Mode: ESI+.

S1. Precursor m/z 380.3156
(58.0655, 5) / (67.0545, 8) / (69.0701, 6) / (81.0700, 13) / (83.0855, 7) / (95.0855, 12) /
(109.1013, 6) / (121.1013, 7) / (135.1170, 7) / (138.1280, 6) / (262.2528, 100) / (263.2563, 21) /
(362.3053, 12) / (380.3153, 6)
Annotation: Composition C23H42NO3+; not identified further. Estimated probability 0.92. Retention time: 4.5 min.
Peaks: 58.0655 = C3H8N+; 67.0545 = C5H7+; 69.0701 = C5H9+; 81.0700 = C6H9+; 83.0855 = C6H11+; 95.0855 = C7H11+; 109.1013 = C8H13+; 121.1013 = C9H13+; 135.1170 = C10H15+; 138.1280 = C9H16N+; 262.2528 = C18H32N+; 362.3053 = C23H40NO2+; 380.3153 = precursor

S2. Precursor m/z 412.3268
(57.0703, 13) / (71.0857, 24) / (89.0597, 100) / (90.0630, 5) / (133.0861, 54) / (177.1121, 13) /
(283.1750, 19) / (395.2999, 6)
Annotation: Ion C20H46NO7+, likely [M+NH4]+ of C20H42O7; structure open. Class: Organooxygen compounds. Estimated probability 0.97. Retention time: 4.7 min.
Peaks: 57.0703 = C4H9+; 71.0857 = C5H11+; 89.0597 = C4H9O2+; 133.0861 = C6H13O3+; 177.1121 = C8H17O4+; 283.1750 = C12H27O7+; 395.2999 = C20H43O7+
Ranked candidates for C20H42O7 [M+NH4]+: 47% CCCCCCCCOCCOCCOCCOCCOCCOCCO; 4% CCCCC(CC)COCCOCCOCCOCCOCCOCCO; 49% not listed

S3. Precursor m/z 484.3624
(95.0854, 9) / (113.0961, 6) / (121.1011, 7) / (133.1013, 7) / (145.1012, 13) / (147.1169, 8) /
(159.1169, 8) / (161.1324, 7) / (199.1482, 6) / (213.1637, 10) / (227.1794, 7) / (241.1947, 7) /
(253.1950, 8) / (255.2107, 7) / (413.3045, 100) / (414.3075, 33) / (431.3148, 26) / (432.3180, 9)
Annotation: Ion C27H50NO6+, likely [M+NH4]+ of C27H46O6; structure open. Class: Steroids and steroid derivatives. Estimated probability 0.97. Retention time: 4.5 min.
Peaks: 95.0854 = C7H11+; 113.0961 = C7H13O+; 121.1011 = C9H13+; 133.1013 = C10H13+; 145.1012 = C11H13+; 147.1169 = C11H15+; 159.1169 = C12H15+; 161.1324 = C12H17+; 199.1482 = C15H19+; 213.1637 = C16H21+; 227.1794 = C17H23+; 241.1947 = C18H25+; 253.1950 = C19H25+; 255.2107 = C19H27+; 413.3045 = C27H41O3+; 431.3148 = C27H43O4+
Ranked candidates for C27H46O6 [M+NH4]+: 13% CC(CCC(O)C(C)C(=O)O)C1CCC2C3C(O)CC4CC(O)CCC4(C)C3CC(O)C12C; 11% CC(CCCC(C)(O)C(=O)O)C1CCC2C3C(O)CC4CC(O)CCC4(C)C3CC(O)C12C; 3% CC(CCC(O)C(C)C(=O)O)C1C(O)CC2C3C(O)CC4CC(O)CCC4(C)C3CCC21C; 73% not listed

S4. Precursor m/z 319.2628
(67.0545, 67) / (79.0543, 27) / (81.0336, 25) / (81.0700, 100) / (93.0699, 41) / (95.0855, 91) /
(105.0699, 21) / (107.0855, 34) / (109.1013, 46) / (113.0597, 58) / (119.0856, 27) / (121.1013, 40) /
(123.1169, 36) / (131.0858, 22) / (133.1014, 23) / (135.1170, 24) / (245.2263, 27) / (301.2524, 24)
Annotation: Composition C21H35O2+; not identified further. Estimated probability 1.00. Retention time: 5.0 min.
Peaks: 67.0545 = C5H7+; 79.0543 = C6H7+; 81.0336 = C5H5O+; 81.0700 = C6H9+; 93.0699 = C7H9+; 95.0855 = C7H11+; 105.0699 = C8H9+; 107.0855 = C8H11+; 109.1013 = C8H13+; 113.0597 = C6H9O2+; 119.0856 = C9H11+; 121.1013 = C9H13+; 123.1169 = C9H15+; 131.0858 = C10H11+; 133.1014 = C10H13+; 135.1170 = C10H15+; 245.2263 = C18H29+; 301.2524 = C21H33O+

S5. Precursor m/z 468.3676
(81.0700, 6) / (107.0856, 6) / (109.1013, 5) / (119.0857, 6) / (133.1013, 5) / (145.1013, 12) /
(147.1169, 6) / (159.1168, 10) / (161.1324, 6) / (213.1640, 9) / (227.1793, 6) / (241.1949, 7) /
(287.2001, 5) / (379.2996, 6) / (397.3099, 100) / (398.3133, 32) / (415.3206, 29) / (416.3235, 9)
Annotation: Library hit: trihydroxycholestanoic acid; C27H46O5; [M+NH4]+; CC(CCCC(C)C1CCC2C3C(O)CC4CC(O)CCC4(C)C3CC(O)C12C)C(=O)O. Class: Steroids and steroid derivatives. Retention time: 5.0 min.
Peaks: 81.0700 = C6H9+; 107.0856 = C8H11+; 109.1013 = C8H13+; 119.0857 = C9H11+; 133.1013 = C10H13+; 145.1013 = C11H13+; 147.1169 = C11H15+; 159.1168 = C12H15+; 161.1324 = C12H17+; 213.1640 = C16H21+; 227.1793 = C17H23+; 241.1949 = C18H25+; 379.2996 = C27H39O+; 397.3099 = C27H41O2+; 415.3206 = C27H43O3+

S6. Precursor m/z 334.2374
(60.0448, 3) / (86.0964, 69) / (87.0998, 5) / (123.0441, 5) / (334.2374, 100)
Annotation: Ion C20H32NO3+, likely [M+H]+ of C20H31NO3; structure open. Class: Piperidines. Estimated probability 0.93. Retention time: 4.7 min.
Peaks: 60.0448 = C2H6NO+; 86.0964 = C5H12N+; 123.0441 = C7H7O2+; 334.2374 = precursor
Ranked candidates for C20H31NO3 [M+H]+: 22% O=C(CCCCCCCCc1ccc(O)c(O)c1)N1CCCCC1 (in silico); 78% not listed

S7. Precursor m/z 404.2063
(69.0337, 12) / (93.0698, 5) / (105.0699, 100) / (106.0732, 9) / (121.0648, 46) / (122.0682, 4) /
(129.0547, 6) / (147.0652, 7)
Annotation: Ion C22H30NO6+, likely [M+NH4]+ of C22H26O6; structure open. Estimated probability 0.98. Retention time: 4.4 min.
Peaks: 69.0337 = C4H5O+; 93.0698 = C7H9+; 105.0699 = C8H9+; 121.0648 = C8H9O+; 129.0547 = C6H9O3+; 147.0652 = C6H11O4+
Ranked candidates for C22H26O6 [M+NH4]+: 47% Cc1ccc(C2OC3COC(c4ccc(C)cc4)OC3C(C(O)CO)O2)cc1; 9% Cc1ccc(C2OCC(C(O)C(O)C3COC(c4ccc(C)cc4)O3)O2)cc1; 4% Cc1ccccc1C1OC2COC(c3ccccc3C)OC2C(C(O)CO)O1; 3% Cc1ccc(C2OCC(C3OC(c4ccc(C)cc4)OC3C(O)CO)O2)cc1; 37% not listed

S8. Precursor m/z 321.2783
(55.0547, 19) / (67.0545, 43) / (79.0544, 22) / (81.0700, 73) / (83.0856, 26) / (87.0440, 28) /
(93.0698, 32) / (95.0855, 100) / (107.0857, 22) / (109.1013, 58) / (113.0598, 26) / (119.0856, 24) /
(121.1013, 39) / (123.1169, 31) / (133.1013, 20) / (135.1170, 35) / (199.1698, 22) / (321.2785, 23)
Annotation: Composition C21H37O2+; not identified further. Estimated probability 1.00. Retention time: 4.8 min.
Peaks: 55.0547 = C4H7+; 67.0545 = C5H7+; 79.0544 = C6H7+; 81.0700 = C6H9+; 83.0856 = C6H11+; 87.0440 = C4H7O2+; 93.0698 = C7H9+; 95.0855 = C7H11+; 107.0857 = C8H11+; 109.1013 = C8H13+; 113.0598 = C6H9O2+; 119.0856 = C9H11+; 121.1013 = C9H13+; 123.1169 = C9H15+; 133.1013 = C10H13+; 135.1170 = C10H15+; 199.1698 = C12H23O2+; 321.2785 = precursor

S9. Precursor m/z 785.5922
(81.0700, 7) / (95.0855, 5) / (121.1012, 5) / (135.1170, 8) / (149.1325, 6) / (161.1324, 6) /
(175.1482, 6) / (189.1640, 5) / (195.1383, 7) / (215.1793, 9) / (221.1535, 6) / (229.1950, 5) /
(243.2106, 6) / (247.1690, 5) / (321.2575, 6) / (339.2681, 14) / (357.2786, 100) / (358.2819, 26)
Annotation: Composition C48H81O8+; not identified further. Class: Steroids and steroid derivatives. Estimated probability 1.00. Retention time: 4.9 min.
Peaks: 81.0700 = C6H9+; 95.0855 = C7H11+; 121.1012 = C9H13+; 135.1170 = C10H15+; 149.1325 = C11H17+; 161.1324 = C12H17+; 175.1482 = C13H19+; 189.1640 = C14H21+; 195.1383 = C12H19O2+; 215.1793 = C16H23+; 221.1535 = C14H21O2+; 229.1950 = C17H25+; 243.2106 = C18H27+; 247.1690 = C16H23O2+; 321.2575 = C24H33+; 339.2681 = C24H35O+; 357.2786 = C24H37O2+
Ranked candidates for C24H40O4 [2M+H]+: 30% Deoxycholic acid, CC(CCC(=O)O)C1CCC2C3CCC4CC(O)CCC4(C)C3CC(O)C12C; 13% ChenoDeoxyCholic acid, CC(CCC(=O)O)C1CCC2C3C(O)CC4CC(O)CCC4(C)C3CCC12C; 5% Hyodeoxycholic acid, CC(CCC(=O)O)C1CCC2C3CC(O)C4CC(O)CCC4(C)C3CCC12C; 4% CC(CCC(=O)O)C1CCC2C3CCC4CC(O)CCC4(C)C3C(O)CC12C; 3% 1beta,3alpha-Dihydroxy-5beta-cholan-24-oic Acid, CC(CCC(=O)O)C1CCC2C3CCC4CC(O)CC(O)C4(C)C3CCC12C; 45% not listed

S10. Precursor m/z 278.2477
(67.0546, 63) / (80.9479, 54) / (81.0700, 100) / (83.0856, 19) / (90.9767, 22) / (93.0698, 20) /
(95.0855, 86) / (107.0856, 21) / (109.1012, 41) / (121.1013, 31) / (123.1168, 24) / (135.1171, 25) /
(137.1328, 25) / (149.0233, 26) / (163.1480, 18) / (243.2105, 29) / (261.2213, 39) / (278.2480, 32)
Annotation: Composition C18H32NO+; not identified further. Estimated probability 0.98. Retention time: 4.8 min.
Peaks: 67.0546 = C5H7+; 81.0700 = C6H9+; 83.0856 = C6H11+; 93.0698 = C7H9+; 95.0855 = C7H11+; 107.0856 = C8H11+; 109.1012 = C8H13+; 121.1013 = C9H13+; 123.1168 = C9H15+; 135.1171 = C10H15+; 137.1328 = C10H17+; 163.1480 = C12H19+; 243.2105 = C18H27+; 261.2213 = C18H29O+; 278.2480 = precursor

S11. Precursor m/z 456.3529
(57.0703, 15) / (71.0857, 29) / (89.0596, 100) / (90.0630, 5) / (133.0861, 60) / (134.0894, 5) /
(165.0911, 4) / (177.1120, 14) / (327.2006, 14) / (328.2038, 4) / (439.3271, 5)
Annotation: Ion C22H50NO8+, likely [M+NH4]+ of C22H46O8; structure open. Class: Organooxygen compounds. Estimated probability 0.97. Retention time: 4.8 min.
Peaks: 57.0703 = C4H9+; 71.0857 = C5H11+; 89.0596 = C4H9O2+; 133.0861 = C6H13O3+; 165.0911 = C10H13O2+; 177.1120 = C8H17O4+; 327.2006 = C14H31O8+; 439.3271 = C22H47O8+
Ranked candidates for C22H46O8 [M+NH4]+: 47% CCCCCCCCOCCOCCOCCOCCOCCOCCOCCO; 9% CCCCC(CC)COCCOCCOCCOCCOCCOCCOCCO; 44% not listed

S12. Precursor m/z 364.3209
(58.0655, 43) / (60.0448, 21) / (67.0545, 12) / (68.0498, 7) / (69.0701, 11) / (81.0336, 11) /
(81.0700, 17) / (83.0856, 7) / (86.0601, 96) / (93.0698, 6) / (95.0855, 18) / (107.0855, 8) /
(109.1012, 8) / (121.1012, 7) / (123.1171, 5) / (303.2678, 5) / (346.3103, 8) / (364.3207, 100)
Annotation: Composition C23H42NO2+; not identified further. Estimated probability 0.99. Retention time: 5.0 min.
Peaks: 58.0655 = C3H8N+; 60.0448 = C2H6NO+; 67.0545 = C5H7+; 68.0498 = C4H6N+; 69.0701 = C5H9+; 81.0336 = C5H5O+; 81.0700 = C6H9+; 83.0856 = C6H11+; 86.0601 = C4H8NO+; 93.0698 = C7H9+; 95.0855 = C7H11+; 107.0855 = C8H11+; 109.1012 = C8H13+; 121.1012 = C9H13+; 123.1171 = C9H15+; 303.2678 = C21H35O+; 346.3103 = C23H40NO+; 364.3207 = precursor

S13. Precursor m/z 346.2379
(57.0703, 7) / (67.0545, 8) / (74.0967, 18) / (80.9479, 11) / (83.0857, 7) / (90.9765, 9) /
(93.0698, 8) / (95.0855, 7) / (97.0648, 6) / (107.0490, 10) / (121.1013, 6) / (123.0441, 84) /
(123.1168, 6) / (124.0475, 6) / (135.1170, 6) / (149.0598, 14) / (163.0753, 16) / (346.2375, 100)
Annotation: Ion C21H32NO3+, likely [M+H]+ of C21H31NO3; structure open. Class: Phenols. Estimated probability 0.93. Retention time: 4.9 min.
Peaks: 57.0703 = C4H9+; 67.0545 = C5H7+; 74.0967 = C4H12N+; 83.0857 = C6H11+; 93.0698 = C7H9+; 95.0855 = C7H11+; 97.0648 = C6H9O+; 107.0490 = C7H7O+; 121.1013 = C9H13+; 123.0441 = C7H7O2+; 123.1168 = C9H15+; 135.1170 = C10H15+; 149.0598 = C9H9O2+; 163.0753 = C10H11O2+; 346.2375 = precursor
Ranked candidates for C21H31NO3 [M+H]+: 21% CC(C)CNC(=O)C=CC=CCCCCCCc1ccc(O)c(O)c1 (in silico); 79% not listed

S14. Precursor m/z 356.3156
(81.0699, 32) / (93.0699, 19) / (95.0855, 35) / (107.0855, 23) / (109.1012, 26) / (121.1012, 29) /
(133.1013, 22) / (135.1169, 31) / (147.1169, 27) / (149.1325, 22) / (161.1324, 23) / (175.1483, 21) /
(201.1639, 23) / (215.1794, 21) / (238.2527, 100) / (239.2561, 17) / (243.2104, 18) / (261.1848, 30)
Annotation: Ion C21H42NO3+, likely [M+H]+ of C21H41NO3; structure open. Estimated probability 0.81. Retention time: 4.6 min.
Peaks: 81.0699 = C6H9+; 93.0699 = C7H9+; 95.0855 = C7H11+; 107.0855 = C8H11+; 109.1012 = C8H13+; 121.1012 = C9H13+; 133.1013 = C10H13+; 135.1169 = C10H15+; 147.1169 = C11H15+; 149.1325 = C11H17+; 161.1324 = C12H17+; 175.1483 = C13H19+; 238.2527 = C16H32N+; 243.2104 = C18H27+

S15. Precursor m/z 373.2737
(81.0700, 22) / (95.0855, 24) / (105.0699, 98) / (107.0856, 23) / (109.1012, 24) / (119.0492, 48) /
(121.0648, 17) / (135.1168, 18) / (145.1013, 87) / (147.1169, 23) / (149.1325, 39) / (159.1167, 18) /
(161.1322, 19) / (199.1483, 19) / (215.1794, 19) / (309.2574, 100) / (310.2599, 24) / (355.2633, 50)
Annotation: Composition C24H37O3+; not identified further. Class: Steroids and steroid derivatives. Estimated probability 0.99. Retention time: 4.7 min.
Peaks: 81.0700 = C6H9+; 95.0855 = C7H11+; 105.0699 = C8H9+; 107.0856 = C8H11+; 109.1012 = C8H13+; 119.0492 = C8H7O+; 121.0648 = C8H9O+; 135.1168 = C10H15+; 145.1013 = C11H13+; 147.1169 = C11H15+; 149.1325 = C11H17+; 159.1167 = C12H15+; 161.1322 = C12H17+; 199.1483 = C15H19+; 215.1794 = C16H23+; 309.2574 = C23H33+; 355.2633 = C24H35O2+

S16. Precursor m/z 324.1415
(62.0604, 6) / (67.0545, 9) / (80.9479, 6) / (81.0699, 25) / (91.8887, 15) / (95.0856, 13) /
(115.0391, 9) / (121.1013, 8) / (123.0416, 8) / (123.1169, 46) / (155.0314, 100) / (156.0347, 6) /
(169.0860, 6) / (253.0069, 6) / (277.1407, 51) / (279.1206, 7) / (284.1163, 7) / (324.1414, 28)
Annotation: Ion C14H23NNaO6+, likely [M+Na]+ of C14H23NO6; structure open. Class: Fatty Acyls. Estimated probability 0.93. Retention time: 4.9 min.
Peaks: 62.0604 = C2H8NO+; 67.0545 = C5H7+; 81.0699 = C6H9+; 95.0856 = C7H11+; 115.0391 = C5H7O3+; 121.1013 = C9H13+; 123.0416 = C5H8NaO2+; 123.1169 = C9H15+; 155.0314 = C5H8NaO4+; 169.0860 = C9H13O3+; 279.1206 = C13H20NaO5+; 324.1414 = precursor

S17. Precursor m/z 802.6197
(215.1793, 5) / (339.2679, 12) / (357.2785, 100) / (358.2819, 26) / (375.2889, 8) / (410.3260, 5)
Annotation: Composition C48H84NO8+; not identified further. Another ion of the same compound would help confirm this. Estimated probability 0.97. Retention time: 5.0 min.
Peaks: 215.1793 = C16H23+; 339.2679 = C24H35O+; 357.2785 = C24H37O2+; 375.2889 = C24H39O3+; 410.3260 = C24H44NO4+

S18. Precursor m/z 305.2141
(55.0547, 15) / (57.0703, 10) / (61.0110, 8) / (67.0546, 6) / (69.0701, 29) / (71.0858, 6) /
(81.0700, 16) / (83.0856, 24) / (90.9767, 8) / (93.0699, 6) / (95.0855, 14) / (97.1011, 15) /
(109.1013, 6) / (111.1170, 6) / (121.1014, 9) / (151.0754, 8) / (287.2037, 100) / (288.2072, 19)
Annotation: Ion C16H33O3S+, likely [M+H]+ of C16H32O3S; structure open. Estimated probability 0.95. Retention time: 4.6 min.
Peaks: 55.0547 = C4H7+; 57.0703 = C4H9+; 61.0110 = C2H5S+; 67.0546 = C5H7+; 69.0701 = C5H9+; 71.0858 = C5H11+; 81.0700 = C6H9+; 83.0856 = C6H11+; 93.0699 = C7H9+; 95.0855 = C7H11+; 97.1011 = C7H13+; 109.1013 = C8H13+; 111.1170 = C8H15+; 121.1014 = C9H13+; 287.2037 = C16H31O2S+

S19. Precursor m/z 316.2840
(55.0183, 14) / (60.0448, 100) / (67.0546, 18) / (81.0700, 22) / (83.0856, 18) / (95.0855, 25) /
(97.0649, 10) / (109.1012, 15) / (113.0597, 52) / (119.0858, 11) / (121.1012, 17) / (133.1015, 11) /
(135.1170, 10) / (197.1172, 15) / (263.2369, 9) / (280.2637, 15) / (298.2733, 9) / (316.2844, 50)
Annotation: Ion C18H38NO3+, likely [M+H]+ of C18H37NO3; structure open. Estimated probability 0.82. Retention time: 4.5 min.
Peaks: 55.0183 = C3H3O+; 60.0448 = C2H6NO+; 67.0546 = C5H7+; 81.0700 = C6H9+; 83.0856 = C6H11+; 95.0855 = C7H11+; 97.0649 = C6H9O+; 109.1012 = C8H13+; 113.0597 = C6H9O2+; 119.0858 = C9H11+; 121.1012 = C9H13+; 133.1015 = C10H13+; 135.1170 = C10H15+; 263.2369 = C18H31O+; 280.2637 = C18H34NO+; 298.2733 = C18H36NO2+; 316.2844 = precursor

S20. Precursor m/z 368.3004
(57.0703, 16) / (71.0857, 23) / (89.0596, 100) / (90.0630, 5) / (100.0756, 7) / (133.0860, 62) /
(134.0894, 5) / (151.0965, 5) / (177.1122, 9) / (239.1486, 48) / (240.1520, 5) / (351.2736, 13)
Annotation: Ion C18H42NO6+, likely [M+NH4]+ of C18H38O6; structure open. Class: Organooxygen compounds. Estimated probability 0.97. Retention time: 4.7 min.
Peaks: 57.0703 = C4H9+; 71.0857 = C5H11+; 89.0596 = C4H9O2+; 133.0860 = C6H13O3+; 151.0965 = C6H15O4+; 177.1122 = C8H17O4+; 239.1486 = C10H23O6+; 351.2736 = C18H39O6+
Ranked candidates for C18H38O6 [M+NH4]+: 29% 3,6,9,12,15-Pentaoxatricosan-1-ol, CCCCCCCCOCCOCCOCCOCCOCCO; 11% CCC(C)CCCCOCCOCCOCCOCCOCCO; 60% not listed

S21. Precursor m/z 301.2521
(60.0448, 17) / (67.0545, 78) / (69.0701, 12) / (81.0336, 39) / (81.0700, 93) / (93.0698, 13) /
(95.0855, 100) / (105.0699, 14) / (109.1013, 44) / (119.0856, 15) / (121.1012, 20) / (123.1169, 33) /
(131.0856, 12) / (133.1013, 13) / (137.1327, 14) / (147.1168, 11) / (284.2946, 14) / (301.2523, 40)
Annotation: Composition C21H33O+; not identified further. Estimated probability 0.99. Retention time: 5.0 min.
Peaks: 67.0545 = C5H7+; 69.0701 = C5H9+; 81.0336 = C5H5O+; 81.0700 = C6H9+; 93.0698 = C7H9+; 95.0855 = C7H11+; 105.0699 = C8H9+; 109.1013 = C8H13+; 119.0856 = C9H11+; 121.1012 = C9H13+; 123.1169 = C9H15+; 131.0856 = C10H11+; 133.1013 = C10H13+; 137.1327 = C10H17+; 147.1168 = C11H15+; 301.2523 = precursor

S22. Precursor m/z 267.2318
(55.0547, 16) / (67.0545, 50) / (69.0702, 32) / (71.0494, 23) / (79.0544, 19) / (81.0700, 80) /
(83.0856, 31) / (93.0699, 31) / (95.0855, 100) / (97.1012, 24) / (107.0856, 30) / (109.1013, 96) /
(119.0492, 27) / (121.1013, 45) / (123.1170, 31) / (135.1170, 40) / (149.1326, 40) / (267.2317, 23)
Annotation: Composition C17H31O2+; not identified further. Estimated probability 1.00. Retention time: 4.8 min.
Peaks: 55.0547 = C4H7+; 67.0545 = C5H7+; 69.0702 = C5H9+; 71.0494 = C4H7O+; 79.0544 = C6H7+; 81.0700 = C6H9+; 83.0856 = C6H11+; 93.0699 = C7H9+; 95.0855 = C7H11+; 97.1012 = C7H13+; 107.0856 = C8H11+; 109.1013 = C8H13+; 121.1013 = C9H13+; 123.1170 = C9H15+; 135.1170 = C10H15+; 149.1326 = C11H17+; 267.2317 = precursor

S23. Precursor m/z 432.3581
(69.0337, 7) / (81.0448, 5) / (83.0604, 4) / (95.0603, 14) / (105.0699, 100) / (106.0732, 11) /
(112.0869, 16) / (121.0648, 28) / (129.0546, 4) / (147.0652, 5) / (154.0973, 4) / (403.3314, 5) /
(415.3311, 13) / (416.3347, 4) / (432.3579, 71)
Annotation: Tentative composition C26H46N3O2+. Estimated probability 0.58. Retention time: 4.4 min.
Peaks: 69.0337 = C4H5O+; 81.0448 = C4H5N2+; 83.0604 = C4H7N2+; 95.0603 = C5H7N2+; 105.0699 = C8H9+; 112.0869 = C5H10N3+; 121.0648 = C8H9O+; 154.0973 = C7H12N3O+; 403.3314 = C25H43N2O2+; 415.3311 = C26H43N2O2+; 432.3579 = precursor

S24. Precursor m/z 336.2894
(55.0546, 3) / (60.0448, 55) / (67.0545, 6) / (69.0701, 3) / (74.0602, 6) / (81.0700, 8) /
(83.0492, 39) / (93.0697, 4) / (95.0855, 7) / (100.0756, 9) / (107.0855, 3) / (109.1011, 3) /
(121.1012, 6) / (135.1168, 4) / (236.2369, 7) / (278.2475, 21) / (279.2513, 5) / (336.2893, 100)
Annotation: Composition C21H38NO2+; not identified further. Estimated probability 0.99. Retention time: 4.5 min.
Peaks: 55.0546 = C4H7+; 60.0448 = C2H6NO+; 67.0545 = C5H7+; 69.0701 = C5H9+; 74.0602 = C3H8NO+; 81.0700 = C6H9+; 83.0492 = C5H7O+; 93.0697 = C7H9+; 95.0855 = C7H11+; 100.0756 = C5H10NO+; 107.0855 = C8H11+; 109.1011 = C8H13+; 121.1012 = C9H13+; 135.1168 = C10H15+; 236.2369 = C16H30N+; 278.2475 = C18H32NO+; 336.2893 = precursor

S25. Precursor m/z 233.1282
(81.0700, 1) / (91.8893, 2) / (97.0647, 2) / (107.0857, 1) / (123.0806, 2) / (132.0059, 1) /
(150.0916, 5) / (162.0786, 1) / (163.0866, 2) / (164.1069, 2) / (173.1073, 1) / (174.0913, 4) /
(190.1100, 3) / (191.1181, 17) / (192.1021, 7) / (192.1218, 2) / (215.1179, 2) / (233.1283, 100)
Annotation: Composition C13H17N2O2+; not identified further. Estimated probability 1.00. Retention time: 4.4 min.
Peaks: 81.0700 = C6H9+; 97.0647 = C6H9O+; 107.0857 = C8H11+; 123.0806 = C8H11O+; 150.0916 = C9H12NO+; 163.0866 = C9H11N2O+; 164.1069 = C10H14NO+; 173.1073 = C11H13N2+; 174.0913 = C11H12NO+; 190.1100 = C11H14N2O+•; 191.1181 = C11H15N2O+; 192.1021 = C11H14NO2+; 215.1179 = C13H15N2O+; 233.1283 = precursor

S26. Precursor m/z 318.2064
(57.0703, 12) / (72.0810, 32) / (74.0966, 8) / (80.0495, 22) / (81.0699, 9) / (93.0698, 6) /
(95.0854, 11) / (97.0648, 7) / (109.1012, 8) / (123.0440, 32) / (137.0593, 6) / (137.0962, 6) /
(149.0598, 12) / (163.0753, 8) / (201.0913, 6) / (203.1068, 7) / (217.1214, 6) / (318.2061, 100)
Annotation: Composition C19H28NO3+; not identified further. Estimated probability 0.99. Retention time: 4.4 min.
Peaks: 57.0703 = C4H9+; 72.0810 = C4H10N+; 74.0966 = C4H12N+; 80.0495 = C5H6N+; 81.0699 = C6H9+; 93.0698 = C7H9+; 95.0854 = C7H11+; 97.0648 = C6H9O+; 109.1012 = C8H13+; 123.0440 = C7H7O2+; 137.0593 = C8H9O2+; 137.0962 = C9H13O+; 149.0598 = C9H9O2+; 163.0753 = C10H11O2+; 201.0913 = C13H13O2+; 203.1068 = C13H15O2+; 217.1214 = C14H17O2+; 318.2061 = precursor

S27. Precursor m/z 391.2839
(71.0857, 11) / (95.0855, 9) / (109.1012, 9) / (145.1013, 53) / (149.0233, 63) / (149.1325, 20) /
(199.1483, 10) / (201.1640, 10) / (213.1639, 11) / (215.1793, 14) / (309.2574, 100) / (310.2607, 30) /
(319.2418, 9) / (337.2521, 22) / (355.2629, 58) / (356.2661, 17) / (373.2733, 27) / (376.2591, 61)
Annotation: [M+H]+ of C24H38O4: 12-Ketolithocholic acid, CC(CCC(=O)O)C1CCC2C3CCC4CC(O)CCC4(C)C3CC(=O)C12C, or an isomer much like it. Class: Steroids and steroid derivatives. Estimated probability 0.94. Retention time: 4.7 min.
Peaks: 71.0857 = C5H11+; 95.0855 = C7H11+; 109.1012 = C8H13+; 145.1013 = C11H13+; 149.0233 = C8H5O3+; 149.1325 = C11H17+; 199.1483 = C15H19+; 201.1640 = C15H21+; 213.1639 = C16H21+; 215.1793 = C16H23+; 309.2574 = C23H33+; 319.2418 = C24H31+; 337.2521 = C24H33O+; 355.2629 = C24H35O2+; 373.2733 = C24H37O3+
Ranked candidates for C24H38O4 [M+H]+: 19% 12-Ketolithocholic acid, CC(CCC(=O)O)C1CCC2C3CCC4CC(O)CCC4(C)C3CC(=O)C12C; 3% 7beta-Hydroxy-12-oxo-5beta-cholan-24-oic Acid, CC(CCC(=O)O)C1CCC2C3C(O)CC4CCCCC4(C)C3CC(=O)C12C; 78% not listed

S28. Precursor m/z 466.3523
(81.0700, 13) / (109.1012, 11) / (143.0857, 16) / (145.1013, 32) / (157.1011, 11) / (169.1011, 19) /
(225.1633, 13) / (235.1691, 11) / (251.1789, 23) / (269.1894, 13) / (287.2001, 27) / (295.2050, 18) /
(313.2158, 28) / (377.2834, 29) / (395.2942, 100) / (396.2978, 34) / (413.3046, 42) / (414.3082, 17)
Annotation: Ion C27H48NO5+, likely [M+NH4]+ of C27H44O5; structure open. Class: Steroids and steroid derivatives. Estimated probability 0.97. Retention time: 4.8 min.
Peaks: 81.0700 = C6H9+; 109.1012 = C8H13+; 143.0857 = C11H11+; 145.1013 = C11H13+; 157.1011 = C12H13+; 169.1011 = C13H13+; 225.1633 = C17H21+; 235.1691 = C15H23O2+; 251.1789 = C19H23+; 377.2834 = C27H37O+; 395.2942 = C27H39O2+; 413.3046 = C27H41O3+
Ranked candidates for C27H44O5 [M+NH4]+: 15% 3alpha,12alpha-Dihydroxy-7-oxo-5beta-cholestan-26-oic acid, CC(CCCC(C)C1CCC2C3C(=O)CC4CC(O)CCC4(C)C3CC(O)C12C)C(=O)O; 4% CC1(C)CCC(C(C)(O)C2CCC3(O)C4=CCC5CC(O)C(O)CC5(C)C4CCC23C)O1; 81% not listed

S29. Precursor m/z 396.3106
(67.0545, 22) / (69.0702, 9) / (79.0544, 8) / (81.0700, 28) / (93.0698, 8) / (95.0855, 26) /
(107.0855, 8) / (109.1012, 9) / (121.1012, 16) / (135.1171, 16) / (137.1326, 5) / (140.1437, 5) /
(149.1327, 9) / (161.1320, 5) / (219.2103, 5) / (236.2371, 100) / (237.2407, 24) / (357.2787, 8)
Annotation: Composition C23H42NO4+; not identified further. Class: Fatty Acyls. Estimated probability 0.94. Retention time: 4.6 min.
Peaks: 67.0545 = C5H7+; 69.0702 = C5H9+; 79.0544 = C6H7+; 81.0700 = C6H9+; 93.0698 = C7H9+; 95.0855 = C7H11+; 107.0855 = C8H11+; 109.1012 = C8H13+; 121.1012 = C9H13+; 135.1171 = C10H15+; 137.1326 = C10H17+; 140.1437 = C9H18N+; 149.1327 = C11H17+; 161.1320 = C12H17+; 219.2103 = C16H27+; 236.2371 = C16H30N+

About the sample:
Source: Homo sapiens
Acquired on: Q Exactive
Preparation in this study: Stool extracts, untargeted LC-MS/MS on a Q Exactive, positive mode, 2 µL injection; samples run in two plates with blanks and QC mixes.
Method: positive mode, Q Exactive
Material: stool
Clinical group: schizophrenia
Title: Schizophrenia and aging study
Repository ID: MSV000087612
